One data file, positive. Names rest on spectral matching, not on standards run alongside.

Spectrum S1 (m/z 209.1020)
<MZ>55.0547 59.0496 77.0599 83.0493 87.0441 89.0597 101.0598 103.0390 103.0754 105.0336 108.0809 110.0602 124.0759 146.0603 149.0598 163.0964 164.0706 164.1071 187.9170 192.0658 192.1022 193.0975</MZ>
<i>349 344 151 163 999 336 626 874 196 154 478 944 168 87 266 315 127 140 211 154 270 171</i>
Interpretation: The ion is C8H17O6+. RT = 0.6 min.
Peaks:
- 55.0547 = C4H7+
- 59.0496 = C3H7O+
- 77.0599 = C3H9O2+
- 83.0493 = C5H7O+
- 87.0441 = C4H7O2+
- 89.0597 = C4H9O2+
- 101.0598 = C5H9O2+
- 103.0390 = C4H7O3+
- 103.0754 = C5H11O2+
- 105.0336 = C7H5O+
- 163.0964 = C7H15O4+ (loss of CH2O2)

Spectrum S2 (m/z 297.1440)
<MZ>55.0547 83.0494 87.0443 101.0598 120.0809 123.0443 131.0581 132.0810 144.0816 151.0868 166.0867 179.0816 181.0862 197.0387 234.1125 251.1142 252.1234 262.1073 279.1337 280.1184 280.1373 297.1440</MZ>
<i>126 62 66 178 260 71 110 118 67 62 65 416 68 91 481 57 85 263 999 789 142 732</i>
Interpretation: Best ion formula, uncertain: C14H21N2O5+. This ion alone may not settle the call. RT = 0.7 min.
Peaks:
- 55.0547 = C4H7+
- 83.0494 = C5H7O+
- 87.0443 = C4H7O2+
- 101.0598 = C5H9O2+
- 120.0809 = C8H10N+
- 123.0443 = C7H7O2+
- 132.0810 = C9H10N+
- 144.0816 = C10H10N+
- 151.0868 = C8H11N2O+
- 166.0867 = C9H12NO2+
- 179.0816 = C9H11N2O2+
- 234.1125 = C13H16NO3+ (loss of CH5NO2)
- 252.1234 = C13H18NO4+ (loss of CH3NO)
- 262.1073 = C14H16NO4+ (loss of H2O + NH3)
- 279.1337 = C14H19N2O4+ (loss of H2O)
- 280.1184 = C14H18NO5+ (loss of NH3)
- 297.1440 = C14H21N2O5+ precursor

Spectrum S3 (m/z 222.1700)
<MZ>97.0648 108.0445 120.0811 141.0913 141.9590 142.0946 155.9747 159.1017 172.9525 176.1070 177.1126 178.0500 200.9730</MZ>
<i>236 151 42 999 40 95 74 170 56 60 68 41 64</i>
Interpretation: C10H24NO4+; most likely C10H20O4 as [M+NH4]+. No structure assigned. RT = 0.7 min.
Peaks:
- 97.0648 = C6H9O+
- 141.0913 = C8H13O2+ (loss of C2H11NO2)
- 159.1017 = C8H15O3+ (loss of C2H9NO)
- 177.1126 = C8H17O4+ (loss of C2H7N)

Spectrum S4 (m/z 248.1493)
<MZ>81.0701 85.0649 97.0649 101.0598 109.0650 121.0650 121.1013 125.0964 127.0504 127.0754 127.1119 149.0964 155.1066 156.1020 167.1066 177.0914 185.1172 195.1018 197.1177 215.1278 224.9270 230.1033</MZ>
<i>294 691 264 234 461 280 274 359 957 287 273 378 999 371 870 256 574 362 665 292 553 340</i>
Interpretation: The ion is C11H22NO5+. RT = 0.8 min.
Peaks:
- 81.0701 = C6H9+
- 85.0649 = C5H9O+
- 97.0649 = C6H9O+
- 101.0598 = C5H9O2+
- 109.0650 = C7H9O+
- 121.0650 = C8H9O+
- 121.1013 = C9H13+
- 125.0964 = C8H13O+
- 127.0754 = C7H11O2+
- 127.1119 = C8H15O+
- 149.0964 = C10H13O+ (loss of CH9NO4)
- 155.1066 = C9H15O2+ (loss of C2H7NO3)
- 156.1020 = C8H14NO2+ (loss of C3H8O3)
- 167.1066 = C10H15O2+ (loss of CH7NO3)
- 177.0914 = C11H13O2+ (loss of H9NO3)
- 185.1172 = C10H17O3+ (loss of CH5NO2)
- 195.1018 = C11H15O3+ (loss of 2 H2O + NH3)

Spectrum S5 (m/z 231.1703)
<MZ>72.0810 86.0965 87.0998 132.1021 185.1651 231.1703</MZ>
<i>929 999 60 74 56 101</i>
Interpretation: ValylIsoleucine, C11H22N2O3, [M+H]+, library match (level 2). SMILES CCC(C)C(NC(=O)C(N)C(C)C)C(=O)O The spectrum does not separate it from Leucylvaline (CC(C)CC(N)C(=O)NC(C(=O)O)C(C)C). (Organic acids and derivatives / Carboxylic acids and derivatives). RT = 0.8 min.
Peaks:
- 72.0810 = C4H10N+
- 86.0965 = C5H12N+
- 132.1021 = C6H14NO2+ (loss of C5H9NO)
- 185.1651 = C10H21N2O+ (loss of CH2O2)
- 231.1703 = C11H23N2O3+ precursor

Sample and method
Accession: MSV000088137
